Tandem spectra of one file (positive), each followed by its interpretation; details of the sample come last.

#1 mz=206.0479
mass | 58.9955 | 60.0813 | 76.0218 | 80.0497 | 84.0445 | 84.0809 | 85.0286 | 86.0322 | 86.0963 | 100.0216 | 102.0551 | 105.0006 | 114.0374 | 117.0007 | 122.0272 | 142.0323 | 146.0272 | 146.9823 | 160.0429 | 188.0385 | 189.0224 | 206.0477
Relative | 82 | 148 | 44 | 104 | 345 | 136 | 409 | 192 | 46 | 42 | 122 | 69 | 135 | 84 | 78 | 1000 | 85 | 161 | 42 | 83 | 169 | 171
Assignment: Composition C7H12NO4S+; not identified further. Likely class: Carboxylic acids and derivatives. Confidence 0.99. It comes off at 0.4 min.
Structure candidates for C7H11NO4S [M+H]+, most likely first: 4-[[(1R)-1-carboxy-2-sulfanylethyl]amino]but-2-enoic acid, O=C(O)C=CCNC(CS)C(=O)O 0.19; O=C(O)CCC1NC(C(=O)O)CS1 (in silico) 0.08; 4-[(2R)-2-amino-2-carboxyethyl]sulfanylbut-2-enoic acid, NC(CSCC=CC(=O)O)C(=O)O 0.04; NC(CSC1COC(=O)C1)C(=O)O (in silico) 0.03; not listed 0.66
Assigned peaks: m/z 206.0477 C7H12NO4S+ (precursor); m/z 189.0224 C7H9O4S+ loss of NH3; m/z 188.0385 C7H10NO3S+ loss of H2O; m/z 160.0429 C6H10NO2S+ loss of CH2O2; m/z 146.0272 C5H8NO2S+ loss of C2H4O2; m/z 142.0323 C6H8NOS+ loss of CH2O2 + H2O; m/z 122.0272 C3H8NO2S+ loss of C4H4O2; m/z 117.0007 C4H5O2S+ loss of C3H7NO2; m/z 114.0374 C5H8NS+ loss of C2H4O4; m/z 105.0006 C3H5O2S+ loss of C4H7NO2; m/z 102.0551 C4H8NO2+ loss of C3H4O2S; m/z 100.0216 C4H6NS+ loss of C3H6O4; m/z 86.0963 C5H12N+ loss of C2O4S; m/z 85.0286 C4H5O2+ loss of C3H7NO2S; m/z 84.0809 C5H10N+ loss of C2H2O4S; m/z 84.0445 C4H6NO+ loss of C3H6O3S; m/z 80.0497 C5H6N+ loss of C2H6O4S; m/z 76.0218 C2H6NS+ loss of C5H6O4; m/z 60.0813 C3H10N+ loss of C4H2O4S; m/z 58.9955 C2H3S+ loss of C5H9NO4

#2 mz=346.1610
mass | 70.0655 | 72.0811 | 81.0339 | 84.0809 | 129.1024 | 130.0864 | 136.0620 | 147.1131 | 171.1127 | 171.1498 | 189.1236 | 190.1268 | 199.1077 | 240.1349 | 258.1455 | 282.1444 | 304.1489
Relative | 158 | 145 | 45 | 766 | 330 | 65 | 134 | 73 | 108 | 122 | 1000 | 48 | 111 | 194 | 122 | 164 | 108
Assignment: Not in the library, but it fragments like N5-Acetyl-N2-gamma-L-glutamyl-L-ornithine (CC(=O)NCCCC(NC(=O)CCC(N)C(=O)O)C(=O)O) offset by +42.0106 = +C2H2O. Formula C14H23N3O7, [M+H]+. The scaffold is a hypothesis. It comes off at 0.5 min.
Assigned peaks: m/z 282.1444 C13H20N3O4+ loss of CH2O2 + H2O; m/z 258.1455 C11H20N3O4+ loss of C3H4O3; m/z 240.1349 C11H18N3O3+ loss of C3H6O4; m/z 199.1077 C9H15N2O3+ loss of C5H9NO4; m/z 189.1236 C8H17N2O3+ loss of C6H7NO4; m/z 171.1127 C8H15N2O2+ loss of C6H9NO5; m/z 147.1131 C6H15N2O2+ loss of C8H9NO5; m/z 130.0864 C6H12NO2+; m/z 129.1024 C6H13N2O+; m/z 84.0809 C5H10N+; m/z 70.0655 C4H8N+

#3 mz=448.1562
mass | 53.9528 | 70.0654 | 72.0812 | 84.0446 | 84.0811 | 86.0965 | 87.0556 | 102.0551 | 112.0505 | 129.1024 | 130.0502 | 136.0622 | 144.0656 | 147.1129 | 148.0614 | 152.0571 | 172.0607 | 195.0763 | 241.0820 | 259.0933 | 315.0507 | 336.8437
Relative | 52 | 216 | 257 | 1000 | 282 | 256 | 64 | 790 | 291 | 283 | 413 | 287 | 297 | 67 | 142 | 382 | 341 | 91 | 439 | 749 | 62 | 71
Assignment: Likely formula C17H25N3O11 ([M+H]+, ion C17H26N3O11+). Confidence 0.96. It comes off at 0.4 min.
Structure candidates for C17H25N3O11 [M+H]+, most likely first: CC(=O)NC(CCC(=O)O)C(=O)NC(CCC(=O)O)C(=O)NC(CCC(=O)O)C(=O)O (in silico) 0.20; not listed 0.80
Assigned peaks: m/z 315.0507 C16H11O7+ loss of CH15N3O4; m/z 259.0933 C10H15N2O6+ loss of C7H11NO5; m/z 241.0820 C10H13N2O5+; m/z 195.0763 C9H11N2O3+; m/z 172.0607 C7H10NO4+; m/z 148.0614 C5H10NO4+; m/z 147.1129 C6H15N2O2+; m/z 144.0656 C6H10NO3+; m/z 130.0502 C5H8NO3+; m/z 129.1024 C6H13N2O+; m/z 112.0505 C4H6N3O+; m/z 102.0551 C4H8NO2+; m/z 87.0556 C3H7N2O+; m/z 86.0965 C5H12N+; m/z 84.0811 C5H10N+; m/z 84.0446 C4H6NO+; m/z 72.0812 C4H10N+; m/z 70.0654 C4H8N+

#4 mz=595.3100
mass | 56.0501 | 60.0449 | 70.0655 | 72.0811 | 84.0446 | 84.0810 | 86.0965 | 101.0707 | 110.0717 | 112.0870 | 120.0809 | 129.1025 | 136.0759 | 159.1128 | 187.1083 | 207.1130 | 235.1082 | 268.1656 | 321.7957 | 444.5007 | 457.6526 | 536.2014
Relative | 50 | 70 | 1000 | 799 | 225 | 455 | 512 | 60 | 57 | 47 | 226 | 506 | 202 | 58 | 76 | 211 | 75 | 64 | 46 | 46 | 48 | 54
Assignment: Likely formula C27H42N6O9 ([M+H]+, ion C27H43N6O9+). Likely class: Polypeptides. Confidence 0.92. It comes off at 2.8 min.
Assigned peaks: m/z 268.1656 C13H22N3O3+; m/z 235.1082 C12H15N2O3+; m/z 207.1130 C11H15N2O2+; m/z 187.1083 C8H15N2O3+; m/z 159.1128 C7H15N2O2+; m/z 136.0759 C8H10NO+; m/z 129.1025 C6H13N2O+; m/z 120.0809 C8H10N+; m/z 112.0870 C5H10N3+; m/z 110.0717 C5H8N3+; m/z 101.0707 C4H9N2O+; m/z 86.0965 C5H12N+; m/z 84.0810 C5H10N+; m/z 84.0446 C4H6NO+; m/z 72.0811 C4H10N+; m/z 70.0655 C4H8N+; m/z 60.0449 C2H6NO+; m/z 56.0501 C3H6N+

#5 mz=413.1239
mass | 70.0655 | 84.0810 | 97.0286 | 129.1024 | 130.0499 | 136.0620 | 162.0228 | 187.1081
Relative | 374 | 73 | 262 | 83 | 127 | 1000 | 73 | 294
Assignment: Likely formula C15H20N6O6S ([M+H]+, ion C15H21N6O6S+). Likely class: 5'-deoxyribonucleosides. Confidence 0.90. It comes off at 0.4 min.
Structure candidates for C15H20N6O6S [M+H]+, most likely first: CC(=O)NC(CSCC1OC(n2cnc3c(N)ncnc32)C(O)C1O)C(=O)O (in silico) 0.21; not listed 0.79
Assigned peaks: m/z 187.1081 C8H15N2O3+; m/z 162.0228 C5H8NO3S+; m/z 136.0620 C5H6N5+; m/z 130.0499 C5H8NO3+; m/z 129.1024 C6H13N2O+; m/z 97.0286 C5H5O2+; m/z 84.0810 C5H10N+; m/z 70.0655 C4H8N+

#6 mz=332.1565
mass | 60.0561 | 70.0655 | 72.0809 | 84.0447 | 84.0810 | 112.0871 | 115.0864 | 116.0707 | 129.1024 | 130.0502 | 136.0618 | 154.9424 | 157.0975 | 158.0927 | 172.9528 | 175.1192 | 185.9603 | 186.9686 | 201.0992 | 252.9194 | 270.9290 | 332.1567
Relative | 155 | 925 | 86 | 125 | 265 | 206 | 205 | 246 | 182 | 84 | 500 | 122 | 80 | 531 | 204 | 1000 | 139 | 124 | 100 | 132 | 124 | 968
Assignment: Likely formula C12H21N5O6 ([M+H]+, ion C12H22N5O6+). Confidence 0.93. It comes off at 0.3 min.
Assigned peaks: m/z 332.1567 C12H22N5O6+ (precursor); m/z 201.0992 C7H13N4O3+ loss of C5H9NO3; m/z 175.1192 C6H15N4O2+ loss of C6H7NO4; m/z 158.0927 C6H12N3O2+ loss of C6H10N2O4; m/z 157.0975 C7H13N2O2+ loss of C5H9N3O4; m/z 136.0618 C5H6N5+ loss of C7H16O6; m/z 130.0502 C5H8NO3+; m/z 129.1024 C6H13N2O+; m/z 116.0707 C5H10NO2+; m/z 115.0864 C5H11N2O+; m/z 112.0871 C5H10N3+; m/z 84.0810 C5H10N+; m/z 84.0447 C4H6NO+; m/z 72.0809 C4H10N+; m/z 70.0655 C4H8N+

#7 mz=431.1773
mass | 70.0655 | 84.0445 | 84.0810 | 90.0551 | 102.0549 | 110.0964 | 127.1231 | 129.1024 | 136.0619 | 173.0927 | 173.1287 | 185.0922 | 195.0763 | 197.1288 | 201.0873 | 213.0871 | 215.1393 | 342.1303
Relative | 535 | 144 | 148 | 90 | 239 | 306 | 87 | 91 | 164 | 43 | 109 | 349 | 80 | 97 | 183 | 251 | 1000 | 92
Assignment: Likely formula C17H26N4O9 ([M+H]+, ion C17H27N4O9+). Likely class: Polypeptides. Confidence 0.98. It comes off at 0.4 min.
Structure candidates for C17H26N4O9 [M+H]+, most likely first: CC(NC(=O)C(CCC(=O)O)NC(=O)C1CCCN1C(=O)C(N)CC(=O)O)C(=O)O (in silico) 0.15; CC(NC(=O)C(CCC(=O)O)NC(=O)C(CC(=O)O)NC(=O)C1CCCN1)C(=O)O (in silico) 0.04; Cortagen, CC(N)C(=O)NC(CCC(=O)O)C(=O)NC(CC(=O)O)C(=O)N1CCCC1C(=O)O 0.04; not listed 0.77
Assigned peaks: m/z 342.1303 C14H20N3O7+ loss of C3H7NO2; m/z 215.1393 C10H19N2O3+; m/z 213.0871 C9H13N2O4+; m/z 201.0873 C8H13N2O4+; m/z 197.1288 C10H17N2O2+; m/z 195.0763 C9H11N2O3+; m/z 185.0922 C8H13N2O3+; m/z 173.1287 C8H17N2O2+; m/z 173.0927 C7H13N2O3+; m/z 129.1024 C6H13N2O+; m/z 127.1231 C7H15N2+; m/z 110.0964 C7H12N+; m/z 102.0549 C4H8NO2+; m/z 90.0551 C3H8NO2+; m/z 84.0810 C5H10N+; m/z 84.0445 C4H6NO+; m/z 70.0655 C4H8N+

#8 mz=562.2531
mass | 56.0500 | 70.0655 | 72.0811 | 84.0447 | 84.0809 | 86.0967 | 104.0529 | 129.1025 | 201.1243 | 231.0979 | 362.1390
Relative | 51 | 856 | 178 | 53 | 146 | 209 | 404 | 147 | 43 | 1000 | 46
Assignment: Likely formula C23H39N5O9S ([M+H]+, ion C23H40N5O9S+). Likely class: Polypeptides. Confidence 0.99. It comes off at 2.5 min.
Assigned peaks: m/z 362.1390 C14H24N3O6S+; m/z 231.0979 C9H15N2O5+; m/z 201.1243 C9H17N2O3+; m/z 129.1025 C6H13N2O+; m/z 104.0529 C4H10NS+; m/z 86.0967 C5H12N+; m/z 84.0809 C5H10N+; m/z 84.0447 C4H6NO+; m/z 72.0811 C4H10N+; m/z 70.0655 C4H8N+; m/z 56.0500 C3H6N+

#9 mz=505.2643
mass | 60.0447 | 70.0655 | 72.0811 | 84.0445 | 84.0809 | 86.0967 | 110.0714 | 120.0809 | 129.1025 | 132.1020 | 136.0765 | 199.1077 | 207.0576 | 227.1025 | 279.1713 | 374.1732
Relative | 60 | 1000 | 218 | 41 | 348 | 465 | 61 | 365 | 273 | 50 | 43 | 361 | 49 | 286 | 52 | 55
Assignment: Likely formula C25H36N4O7 ([M+H]+, ion C25H37N4O7+). Confidence 0.95. It comes off at 3.1 min.
Structure candidates for C25H36N4O7 [M+H]+, most likely first: CCC(C)C(N)C(=O)NC(Cc1ccccc1)C(=O)NC(CCC(=O)O)C(=O)N1CCCC1C(=O)O (in silico) 0.19; not listed 0.81
Assigned peaks: m/z 279.1713 C15H23N2O3+; m/z 227.1025 C10H15N2O4+; m/z 199.1077 C9H15N2O3+; m/z 136.0765 C8H10NO+; m/z 132.1020 C6H14NO2+; m/z 129.1025 C6H13N2O+; m/z 120.0809 C8H10N+; m/z 110.0714 C5H8N3+; m/z 86.0967 C5H12N+; m/z 84.0809 C5H10N+; m/z 84.0445 C4H6NO+; m/z 72.0811 C4H10N+; m/z 70.0655 C4H8N+; m/z 60.0447 C2H6NO+

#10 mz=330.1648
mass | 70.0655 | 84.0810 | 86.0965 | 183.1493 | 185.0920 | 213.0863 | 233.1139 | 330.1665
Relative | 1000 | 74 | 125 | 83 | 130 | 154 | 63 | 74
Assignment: Likely formula C14H23N3O6 ([M+H]+, ion C14H24N3O6+). Confidence 0.99. It comes off at 0.5 min.
Structure candidates for C14H23N3O6 [M+H]+, most likely first: Pro-Asp-Val, CC(C)C(NC(=O)C(CC(=O)O)NC(=O)C1CCCN1)C(=O)O 0.48; not listed 0.52
Assigned peaks: m/z 330.1665 C14H24N3O6+ (precursor); m/z 233.1139 C9H17N2O5+ loss of C5H7NO; m/z 213.0863 C9H13N2O4+ loss of C5H11NO2; m/z 185.0920 C8H13N2O3+ loss of C6H11NO3; m/z 183.1493 C10H19N2O+ loss of C4H5NO5; m/z 86.0965 C5H12N+; m/z 84.0810 C5H10N+; m/z 70.0655 C4H8N+

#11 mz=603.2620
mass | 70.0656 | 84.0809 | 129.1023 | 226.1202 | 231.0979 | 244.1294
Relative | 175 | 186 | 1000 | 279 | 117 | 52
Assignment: Likely formula C24H38N6O12 ([M+H]+, ion C24H39N6O12+). Confidence 0.98. It comes off at 0.4 min.
Structure candidates for C24H38N6O12 [M+H]+, most likely first: NCCCCC(NC(=O)C(N)CC(=O)O)C(=O)NC(CCC(=O)O)C(=O)N1CCCC1C(=O)NC(CC(=O)O)C(=O)O (in silico) 0.10; not listed 0.90
Assigned peaks: m/z 244.1294 C10H18N3O4+; m/z 231.0979 C9H15N2O5+; m/z 226.1202 C12H18O4+•; m/z 129.1023 C6H13N2O+; m/z 84.0809 C5H10N+; m/z 70.0656 C4H8N+

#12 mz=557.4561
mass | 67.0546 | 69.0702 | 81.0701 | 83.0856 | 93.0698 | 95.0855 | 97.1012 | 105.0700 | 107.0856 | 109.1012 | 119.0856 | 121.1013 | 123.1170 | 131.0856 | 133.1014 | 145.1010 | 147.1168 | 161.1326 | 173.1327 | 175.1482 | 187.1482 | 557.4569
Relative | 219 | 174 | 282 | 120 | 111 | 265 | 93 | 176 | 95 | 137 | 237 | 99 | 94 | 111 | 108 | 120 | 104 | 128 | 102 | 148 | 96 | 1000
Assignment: Composition C36H61O4+; not identified further. Likely class: Fatty Acyls. Confidence 1.00. It comes off at 6.3 min.
Assigned peaks: m/z 557.4569 C36H61O4+ (precursor); m/z 187.1482 C14H19+; m/z 175.1482 C13H19+; m/z 173.1327 C13H17+; m/z 161.1326 C12H17+; m/z 147.1168 C11H15+; m/z 145.1010 C11H13+; m/z 133.1014 C10H13+; m/z 131.0856 C10H11+; m/z 123.1170 C9H15+; m/z 121.1013 C9H13+; m/z 119.0856 C9H11+; m/z 109.1012 C8H13+; m/z 107.0856 C8H11+; m/z 105.0700 C8H9+; m/z 97.1012 C7H13+; m/z 95.0855 C7H11+; m/z 93.0698 C7H9+; m/z 83.0856 C6H11+; m/z 81.0701 C6H9+; m/z 69.0702 C5H9+; m/z 67.0546 C5H7+

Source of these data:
Organism: Mus musculus
MS platform: Q Exactive
Study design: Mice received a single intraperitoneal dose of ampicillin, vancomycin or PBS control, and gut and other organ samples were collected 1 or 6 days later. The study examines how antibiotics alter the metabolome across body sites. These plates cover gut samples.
Material: jejunum
Method: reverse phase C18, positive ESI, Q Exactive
Extract: methanol-water (1:1)
Study: ABX 3D Mouse Plates 1-16
